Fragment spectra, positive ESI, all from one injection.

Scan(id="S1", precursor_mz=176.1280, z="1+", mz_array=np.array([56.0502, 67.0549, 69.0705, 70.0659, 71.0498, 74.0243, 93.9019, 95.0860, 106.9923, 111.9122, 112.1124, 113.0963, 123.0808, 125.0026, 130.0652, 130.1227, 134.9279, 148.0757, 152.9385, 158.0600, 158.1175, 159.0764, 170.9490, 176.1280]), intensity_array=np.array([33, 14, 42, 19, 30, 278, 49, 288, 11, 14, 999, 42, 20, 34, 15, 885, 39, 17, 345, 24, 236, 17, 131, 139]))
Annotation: C8H18NO3+; most likely C8H17NO3 as [M+H]+. No structure assigned. Class: Carboxylic acids and derivatives. (p = 0.99). It comes off at 130 s.
Chance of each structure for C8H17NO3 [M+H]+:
- 2-amino-3-hydroxyoctanoic acid, CCCCCC(O)C(N)C(=O)O: 0.39
- something else: 0.61
Peak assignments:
- 69.0705: C5H9+
- 74.0243: C2H4NO2+
- 95.0860: C7H11+ loss of CH7NO3
- 112.1124: C7H14N+ loss of CH2O2 + H2O
- 113.0963: C7H13O+ loss of CH5NO2
- 130.1227: C7H16NO+ loss of CH2O2
- 158.1175: C8H16NO2+ loss of H2O
- 176.1280: C8H18NO3+ (precursor)

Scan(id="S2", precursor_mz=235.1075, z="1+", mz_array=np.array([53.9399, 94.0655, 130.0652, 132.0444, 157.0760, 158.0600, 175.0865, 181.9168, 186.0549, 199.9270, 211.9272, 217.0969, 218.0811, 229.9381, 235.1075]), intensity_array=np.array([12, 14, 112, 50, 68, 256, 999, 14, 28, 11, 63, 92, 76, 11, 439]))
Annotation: C12H15N2O3+; most likely C12H14N2O3 as [M+H]+. No structure assigned. (p = 0.93). It comes off at 139 s.
Chance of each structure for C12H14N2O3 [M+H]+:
- COC(=O)C(N)CC1C(=O)Nc2ccccc21 (in silico): 0.15
- COC(=O)CC1c2ccccc2NC(=O)C1N: 0.05
- COC(=O)C1CC2c3ccccc3NOC2N1: 0.05
- COC(=O)C1CC2(O)c3ccccc3NC2N1: 0.05
- something else: 0.70
Peak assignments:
- 130.0652: C9H8N+
- 132.0444: C8H6NO+
- 157.0760: C10H9N2+ loss of C2H6O3
- 158.0600: C10H8NO+ loss of C2H7NO2
- 175.0865: C10H11N2O+ loss of C2H4O2
- 217.0969: C12H13N2O2+ loss of H2O
- 218.0811: C12H12NO3+ loss of NH3
- 235.1075: C12H15N2O3+ (precursor)

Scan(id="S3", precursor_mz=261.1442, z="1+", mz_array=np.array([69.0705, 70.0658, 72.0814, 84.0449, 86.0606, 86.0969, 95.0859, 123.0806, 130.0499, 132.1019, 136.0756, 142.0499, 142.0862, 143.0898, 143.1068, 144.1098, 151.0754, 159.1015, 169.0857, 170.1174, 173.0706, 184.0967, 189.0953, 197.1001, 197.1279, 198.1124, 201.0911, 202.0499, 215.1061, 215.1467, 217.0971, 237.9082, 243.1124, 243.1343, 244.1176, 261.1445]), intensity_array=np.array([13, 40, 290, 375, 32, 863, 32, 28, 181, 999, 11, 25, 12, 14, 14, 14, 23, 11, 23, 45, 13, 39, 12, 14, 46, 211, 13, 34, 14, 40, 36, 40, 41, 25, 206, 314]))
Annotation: Putatively gamma-Glutamylleucine (C11H20N2O5, [M+H]+): CC(C)CC(N=C(O)CCC(N)C(=O)O)C(=O)O Isomers are not excluded. (Organic acids and derivatives / Carboxylic acids and derivatives). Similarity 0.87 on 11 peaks. It comes off at 144 s.
Peak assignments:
- 84.0449: C4H6NO+
- 86.0606: C4H8NO+
- 86.0969: C5H12N+
- 130.0499: C5H8NO3+
- 132.1019: C6H14NO2+
- 142.0499: C6H8NO3+
- 169.0857: C9H13O3+ loss of C2H8N2O2
- 170.1174: C9H16NO2+ loss of C2H5NO3
- 198.1124: C10H16NO3+ loss of CH5NO2
- 243.1343: C11H19N2O4+ loss of H2O
- 244.1176: C11H18NO5+ loss of NH3
- 261.1445: C11H21N2O5+ (precursor)

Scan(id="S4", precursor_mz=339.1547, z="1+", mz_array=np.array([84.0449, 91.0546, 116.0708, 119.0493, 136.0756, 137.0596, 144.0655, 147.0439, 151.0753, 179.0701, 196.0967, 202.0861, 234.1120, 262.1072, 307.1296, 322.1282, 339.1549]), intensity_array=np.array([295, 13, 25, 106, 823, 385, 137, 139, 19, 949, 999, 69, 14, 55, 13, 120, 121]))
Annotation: Composition C16H23N2O6+; not identified further. Class: Carboxylic acids and derivatives. (p = 1.00). It comes off at 155 s.
Peak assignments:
- 84.0449: C4H6NO+
- 119.0493: C8H7O+
- 136.0756: C8H10NO+
- 137.0596: C8H9O2+
- 144.0655: C6H10NO3+
- 147.0439: C9H7O2+
- 179.0701: C10H11O3+
- 196.0967: C10H14NO3+
- 202.0861: C12H12NO2+
- 262.1072: C14H16NO4+ loss of C2H7NO2
- 322.1282: C16H20NO6+ loss of NH3
- 339.1549: C16H23N2O6+ (precursor)

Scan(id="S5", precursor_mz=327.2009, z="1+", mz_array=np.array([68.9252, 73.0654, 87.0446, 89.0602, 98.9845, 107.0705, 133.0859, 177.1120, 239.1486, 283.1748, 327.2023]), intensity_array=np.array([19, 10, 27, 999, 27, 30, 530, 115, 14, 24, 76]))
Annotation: Composition C14H31O8+; not identified further. Class: Organooxygen compounds. (p = 1.00). It comes off at 156 s.
Peak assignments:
- 89.0602: C4H9O2+
- 133.0859: C6H13O3+
- 177.1120: C8H17O4+
- 327.2023: C14H31O8+ (precursor)

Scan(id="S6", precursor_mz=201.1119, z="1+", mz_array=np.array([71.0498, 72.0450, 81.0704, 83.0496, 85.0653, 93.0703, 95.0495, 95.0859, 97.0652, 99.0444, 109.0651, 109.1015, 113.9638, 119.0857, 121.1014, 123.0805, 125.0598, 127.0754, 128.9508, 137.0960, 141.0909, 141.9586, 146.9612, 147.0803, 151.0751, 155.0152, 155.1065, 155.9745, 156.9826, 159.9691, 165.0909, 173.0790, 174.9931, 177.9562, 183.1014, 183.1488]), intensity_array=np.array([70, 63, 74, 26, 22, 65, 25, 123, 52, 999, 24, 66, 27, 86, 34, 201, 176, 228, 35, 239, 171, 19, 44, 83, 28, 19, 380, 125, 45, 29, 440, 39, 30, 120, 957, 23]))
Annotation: Composition C10H17O4+; not identified further. (p = 1.00). It comes off at 159 s.
Peak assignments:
- 71.0498: C4H7O+
- 81.0704: C6H9+
- 93.0703: C7H9+
- 95.0859: C7H11+
- 97.0652: C6H9O+
- 99.0444: C5H7O2+
- 109.1015: C8H13+ loss of C2H4O4
- 119.0857: C9H11+ loss of CH6O4
- 123.0805: C8H11O+ loss of C2H6O3
- 125.0598: C7H9O2+ loss of C3H8O2
- 127.0754: C7H11O2+ loss of C3H6O2
- 137.0960: C9H13O+ loss of CH2O2 + H2O
- 141.0909: C8H13O2+ loss of C2H4O2
- 147.0803: C10H11O+ loss of 3 H2O
- 155.1065: C9H15O2+ loss of CH2O2
- 165.0909: C10H13O2+ loss of 2 H2O
- 183.1014: C10H15O3+ loss of H2O

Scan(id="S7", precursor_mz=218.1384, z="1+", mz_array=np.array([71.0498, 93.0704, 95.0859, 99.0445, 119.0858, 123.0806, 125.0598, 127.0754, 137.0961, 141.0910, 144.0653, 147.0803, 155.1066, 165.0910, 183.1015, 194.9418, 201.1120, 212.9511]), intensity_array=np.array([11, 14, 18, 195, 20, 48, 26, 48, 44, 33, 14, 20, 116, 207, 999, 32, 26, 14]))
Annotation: Composition C10H20NO4+; not identified further. (p = 1.00). It comes off at 160 s.
Peak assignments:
- 99.0445: C5H7O2+
- 123.0806: C8H11O+ loss of C2H9NO3
- 127.0754: C7H11O2+ loss of C3H9NO2
- 137.0961: C9H13O+ loss of CH7NO3
- 155.1066: C9H15O2+ loss of CH5NO2
- 165.0910: C10H13O2+ loss of 2 H2O + NH3
- 183.1015: C10H15O3+ loss of H2O + NH3

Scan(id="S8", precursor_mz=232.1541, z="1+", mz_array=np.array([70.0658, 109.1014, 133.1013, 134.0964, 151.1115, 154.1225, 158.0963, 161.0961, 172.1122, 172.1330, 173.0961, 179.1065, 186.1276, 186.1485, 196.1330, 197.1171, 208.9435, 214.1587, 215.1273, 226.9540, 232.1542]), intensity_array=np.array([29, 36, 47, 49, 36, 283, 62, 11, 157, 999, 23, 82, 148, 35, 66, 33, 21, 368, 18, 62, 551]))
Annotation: Composition C11H22NO4+; not identified further. (p = 0.99). It comes off at 158 s.
Peak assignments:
- 133.1013: C10H13+ loss of CH9NO4
- 134.0964: C9H12N+ loss of C2H10O4
- 154.1225: C9H16NO+ loss of C2H6O3
- 172.1330: C9H18NO2+ loss of C2H4O2
- 179.1065: C11H15O2+ loss of 2 H2O + NH3
- 196.1330: C11H18NO2+ loss of 2 H2O
- 232.1542: C11H22NO4+ (precursor)

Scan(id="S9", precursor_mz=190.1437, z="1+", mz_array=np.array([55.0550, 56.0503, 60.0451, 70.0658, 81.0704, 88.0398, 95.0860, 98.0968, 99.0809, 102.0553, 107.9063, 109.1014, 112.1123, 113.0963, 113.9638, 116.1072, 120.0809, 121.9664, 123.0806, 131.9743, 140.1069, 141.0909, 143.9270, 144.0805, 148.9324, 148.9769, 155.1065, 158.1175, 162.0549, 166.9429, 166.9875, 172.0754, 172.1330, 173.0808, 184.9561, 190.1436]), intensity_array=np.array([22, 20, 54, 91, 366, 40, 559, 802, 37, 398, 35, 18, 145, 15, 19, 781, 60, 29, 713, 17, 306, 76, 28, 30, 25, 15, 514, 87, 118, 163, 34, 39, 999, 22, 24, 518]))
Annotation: C9H20NO3+; most likely C9H19NO3 as [M+H]+. No structure assigned. (p = 0.94). It comes off at 144 s.
Peak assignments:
- 60.0451: C2H6NO+
- 70.0658: C4H8N+
- 81.0704: C6H9+
- 88.0398: C3H6NO2+
- 95.0860: C7H11+ loss of C2H9NO3
- 98.0968: C6H12N+ loss of C3H8O3
- 102.0553: C4H8NO2+ loss of C5H12O
- 112.1123: C7H14N+ loss of C2H6O3
- 116.1072: C6H14NO+ loss of C3H6O2
- 120.0809: C8H10N+ loss of CH10O3
- 123.0806: C8H11O+ loss of CH9NO2
- 140.1069: C8H14NO+ loss of CH6O2
- 141.0909: C8H13O2+ loss of CH7NO
- 155.1065: C9H15O2+ loss of H2O + NH3
- 158.1175: C8H16NO2+ loss of CH4O
- 172.1330: C9H18NO2+ loss of H2O
- 190.1436: C9H20NO3+ (precursor)

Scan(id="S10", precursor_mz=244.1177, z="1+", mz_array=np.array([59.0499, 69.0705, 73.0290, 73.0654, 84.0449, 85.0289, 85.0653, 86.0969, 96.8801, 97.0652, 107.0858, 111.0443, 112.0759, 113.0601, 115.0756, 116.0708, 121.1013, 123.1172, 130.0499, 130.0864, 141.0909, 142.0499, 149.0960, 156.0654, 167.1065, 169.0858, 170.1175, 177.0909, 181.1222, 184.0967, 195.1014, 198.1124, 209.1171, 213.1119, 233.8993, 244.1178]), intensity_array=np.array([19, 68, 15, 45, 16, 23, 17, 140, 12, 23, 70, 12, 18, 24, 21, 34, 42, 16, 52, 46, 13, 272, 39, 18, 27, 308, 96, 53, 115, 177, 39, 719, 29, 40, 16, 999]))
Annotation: Composition C11H18NO5+; not identified further. Class: Carboxylic acids and derivatives. (p = 1.00). It comes off at 135 s.
Peak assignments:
- 69.0705: C5H9+
- 73.0654: C4H9O+
- 86.0969: C5H12N+
- 107.0858: C8H11+
- 116.0708: C5H10NO2+
- 121.1013: C9H13+
- 130.0499: C5H8NO3+
- 130.0864: C6H12NO2+
- 142.0499: C6H8NO3+
- 149.0960: C10H13O+ loss of CH5NO4
- 169.0858: C9H13O3+ loss of C2H5NO2
- 170.1175: C9H16NO2+ loss of C2H2O3
- 184.0967: C9H14NO3+ loss of C2H4O2
- 198.1124: C10H16NO3+ loss of CH2O2
- 244.1178: C11H18NO5+ (precursor)

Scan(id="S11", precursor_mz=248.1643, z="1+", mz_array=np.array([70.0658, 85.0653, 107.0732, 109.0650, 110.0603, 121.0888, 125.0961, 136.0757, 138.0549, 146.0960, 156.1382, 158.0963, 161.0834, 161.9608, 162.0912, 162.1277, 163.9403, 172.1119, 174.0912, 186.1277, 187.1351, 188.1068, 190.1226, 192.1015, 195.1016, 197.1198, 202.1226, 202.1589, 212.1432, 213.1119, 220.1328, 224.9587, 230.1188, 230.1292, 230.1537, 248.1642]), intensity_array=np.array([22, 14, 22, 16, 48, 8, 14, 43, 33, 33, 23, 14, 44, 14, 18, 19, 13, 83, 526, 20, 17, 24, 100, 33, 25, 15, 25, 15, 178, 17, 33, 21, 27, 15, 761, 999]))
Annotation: C15H22NO2+; most likely C15H21NO2 as [M+H]+. No structure assigned. (p = 0.96). It comes off at 145 s.
Chance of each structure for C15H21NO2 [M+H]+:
- Cc1cccc(C(=O)C2CC(C)(C)OC2(C)C)n1: 0.05
- Cc1ccnc(C(=O)C2CC(C)(C)OC2(C)C)c1: 0.05
- something else: 0.90
Peak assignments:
- 110.0603: C6H8NO+
- 136.0757: C8H10NO+
- 138.0549: C7H8NO2+
- 146.0960: C10H12N+
- 172.1119: C12H14N+ loss of C3H8O2
- 174.0912: C11H12NO+ loss of C4H10O
- 190.1226: C12H16NO+ loss of C3H6O
- 192.1015: C11H14NO2+ loss of C4H8
- 212.1432: C15H18N+ loss of 2 H2O
- 220.1328: C13H18NO2+ loss of C2H4
- 230.1537: C15H20NO+ loss of H2O
- 248.1642: C15H22NO2+ (precursor)

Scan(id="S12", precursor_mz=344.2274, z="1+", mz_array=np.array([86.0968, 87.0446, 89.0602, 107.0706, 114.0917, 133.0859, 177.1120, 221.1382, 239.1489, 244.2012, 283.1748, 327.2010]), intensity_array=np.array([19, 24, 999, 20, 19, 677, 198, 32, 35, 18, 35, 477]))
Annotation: C14H30O8, seen as [M+NH4]+; assigned to heptaethylene glycol, OCCOCCOCCOCCOCCOCCOCCO. Class: Organooxygen compounds. (p = 0.96). It comes off at 155 s.
Chance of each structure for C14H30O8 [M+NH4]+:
- heptaethylene glycol, OCCOCCOCCOCCOCCOCCOCCO: 0.96
- something else: 0.04
Peak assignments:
- 89.0602: C4H9O2+
- 133.0859: C6H13O3+
- 177.1120: C8H17O4+
- 327.2010: C14H31O8+ loss of NH3

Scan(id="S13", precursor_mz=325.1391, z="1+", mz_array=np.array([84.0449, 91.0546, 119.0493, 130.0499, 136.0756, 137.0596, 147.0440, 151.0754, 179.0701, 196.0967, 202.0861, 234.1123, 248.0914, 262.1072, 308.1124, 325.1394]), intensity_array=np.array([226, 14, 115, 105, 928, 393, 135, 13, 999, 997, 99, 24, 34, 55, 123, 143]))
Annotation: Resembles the [M+H]+ spectrum of Glutamyltyrosine (NC(CCC(=O)NC(Cc1ccc(O)cc1)C(=O)O)C(=O)O, m/z 311.1238); the precursor differs by +CH2. Likely C15H20N2O6, observed as [M+H]+. Probably one more CH2 (methylated form or homolog); the site is not known. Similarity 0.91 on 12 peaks. It comes off at 146 s.
Peak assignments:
- 84.0449: C4H6NO+
- 91.0546: C7H7+
- 119.0493: C8H7O+
- 130.0499: C5H8NO3+
- 136.0756: C8H10NO+
- 137.0596: C8H9O2+
- 147.0440: C9H7O2+
- 179.0701: C10H11O3+
- 196.0967: C10H14NO3+
- 202.0861: C12H12NO2+
- 248.0914: C13H14NO4+ loss of C2H7NO2
- 262.1072: C14H16NO4+ loss of CH5NO2
- 325.1394: C15H21N2O6+ (precursor)

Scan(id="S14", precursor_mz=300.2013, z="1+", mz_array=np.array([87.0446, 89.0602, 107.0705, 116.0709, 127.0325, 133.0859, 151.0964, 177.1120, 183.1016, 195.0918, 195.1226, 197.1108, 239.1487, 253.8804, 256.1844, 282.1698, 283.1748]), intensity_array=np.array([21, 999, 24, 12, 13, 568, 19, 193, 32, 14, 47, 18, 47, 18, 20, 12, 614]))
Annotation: C12H26O7, seen as [M+NH4]+; assigned to Hexaethylene glycol, OCCOCCOCCOCCOCCOCCO. Class: Organooxygen compounds. (p = 0.94). It comes off at 138 s.
Chance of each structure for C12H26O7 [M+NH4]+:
- Hexaethylene glycol, OCCOCCOCCOCCOCCOCCO: 0.94
- something else: 0.06
Peak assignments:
- 89.0602: C4H9O2+
- 133.0859: C6H13O3+
- 195.1226: C8H19O5+
- 239.1487: C10H23O6+ loss of C2H7NO
- 283.1748: C12H27O7+ loss of NH3

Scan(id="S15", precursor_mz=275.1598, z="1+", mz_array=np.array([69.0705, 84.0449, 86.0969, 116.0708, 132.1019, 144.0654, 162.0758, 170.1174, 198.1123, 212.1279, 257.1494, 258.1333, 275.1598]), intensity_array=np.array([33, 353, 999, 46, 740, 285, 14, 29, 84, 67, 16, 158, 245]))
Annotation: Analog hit: gamma-Glutamylleucine | CC(C)CC(N=C(O)CCC(N)C(=O)O)C(=O)O | [M+H]+ | delta +14.0157 | +CH2. Likely C12H22N2O5, observed as [M+H]+. Reads as one more CH2 (methylated form or homolog). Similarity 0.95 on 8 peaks. It comes off at 149 s.
Peak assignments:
- 84.0449: C4H6NO+
- 86.0969: C5H12N+
- 116.0708: C5H10NO2+
- 132.1019: C6H14NO2+
- 144.0654: C6H10NO3+
- 170.1174: C9H16NO2+
- 198.1123: C10H16NO3+ loss of C2H7NO2
- 212.1279: C11H18NO3+ loss of CH5NO2
- 257.1494: C12H21N2O4+ loss of H2O
- 258.1333: C12H20NO5+ loss of NH3
- 275.1598: C12H23N2O5+ (precursor)

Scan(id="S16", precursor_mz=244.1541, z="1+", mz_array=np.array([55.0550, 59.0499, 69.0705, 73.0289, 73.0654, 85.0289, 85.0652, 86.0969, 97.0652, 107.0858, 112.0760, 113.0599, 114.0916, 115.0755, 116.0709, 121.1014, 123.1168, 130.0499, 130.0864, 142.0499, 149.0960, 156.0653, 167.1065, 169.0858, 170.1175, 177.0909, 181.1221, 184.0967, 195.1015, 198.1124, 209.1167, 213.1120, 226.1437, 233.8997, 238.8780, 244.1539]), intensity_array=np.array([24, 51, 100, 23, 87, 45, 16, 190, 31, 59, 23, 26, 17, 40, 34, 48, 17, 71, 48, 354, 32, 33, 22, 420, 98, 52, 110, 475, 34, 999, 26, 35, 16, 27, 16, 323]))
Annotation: Composition C12H22NO4+; not identified further. (p = 0.99). It comes off at 136 s.
Peak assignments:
- 59.0499: C3H7O+
- 69.0705: C5H9+
- 73.0654: C4H9O+
- 85.0289: C4H5O2+
- 86.0969: C5H12N+
- 107.0858: C8H11+
- 121.1014: C9H13+
- 130.0499: C5H8NO3+
- 130.0864: C6H12NO2+
- 142.0499: C6H8NO3+
- 169.0858: C9H13O3+ loss of C3H9NO
- 170.1175: C9H16NO2+ loss of C3H6O2
- 177.0909: C11H13O2+ loss of CH9NO2
- 181.1221: C11H17O2+ loss of CH5NO2
- 184.0967: C9H14NO3+ loss of C3H8O
- 198.1124: C10H16NO3+ loss of C2H6O
- 244.1539: C12H22NO4+ (precursor)

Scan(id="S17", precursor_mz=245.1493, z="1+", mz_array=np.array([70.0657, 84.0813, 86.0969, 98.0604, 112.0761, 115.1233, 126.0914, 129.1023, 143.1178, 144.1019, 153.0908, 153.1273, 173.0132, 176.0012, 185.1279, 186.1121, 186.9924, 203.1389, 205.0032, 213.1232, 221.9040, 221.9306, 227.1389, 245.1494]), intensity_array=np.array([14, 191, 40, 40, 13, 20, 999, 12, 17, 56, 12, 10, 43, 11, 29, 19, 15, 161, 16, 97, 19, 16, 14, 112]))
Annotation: C11H21N2O4+; most likely C11H20N2O4 as [M+H]+. No structure assigned. Class: Carboxylic acids and derivatives. (p = 0.89). It comes off at 130 s.
Chance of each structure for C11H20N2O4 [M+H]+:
- methyl (2S)-2,6-diacetamidohexanoate, COC(=O)C(CCCCNC(C)=O)NC(C)=O (in silico): 0.15
- something else: 0.85
Peak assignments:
- 84.0813: C5H10N+
- 86.0969: C5H12N+
- 98.0604: C5H8NO+
- 126.0914: C7H12NO+
- 144.1019: C7H14NO2+
- 203.1389: C9H19N2O3+ loss of C2H2O
- 213.1232: C10H17N2O3+ loss of CH4O
- 245.1494: C11H21N2O4+ (precursor)

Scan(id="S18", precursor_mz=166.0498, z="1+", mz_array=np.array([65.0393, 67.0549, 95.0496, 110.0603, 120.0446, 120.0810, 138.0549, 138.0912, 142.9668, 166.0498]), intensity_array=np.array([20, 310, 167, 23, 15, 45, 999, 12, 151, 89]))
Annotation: Composition C8H8NO3+; not identified further. (p = 0.99). It comes off at 148 s.
Peak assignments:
- 67.0549: C5H7+ loss of C3HNO3
- 95.0496: C6H7O+ loss of C2HNO2
- 138.0549: C7H8NO2+ loss of CO
- 166.0498: C8H8NO3+ (precursor)

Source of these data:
Source given for the study: environmental samples
Preparation in this study: PPL solid-phase extraction of DOM; reversed-phase LC-MS/MS, mostly positive mode, on Orbitrap instruments (Q Exactive, Q Exactive HF, LTQ Orbitrap Elite, ID-X).
Material: algae extract
Extract: PPL solid-phase extraction
Method: laboratory 9
Study: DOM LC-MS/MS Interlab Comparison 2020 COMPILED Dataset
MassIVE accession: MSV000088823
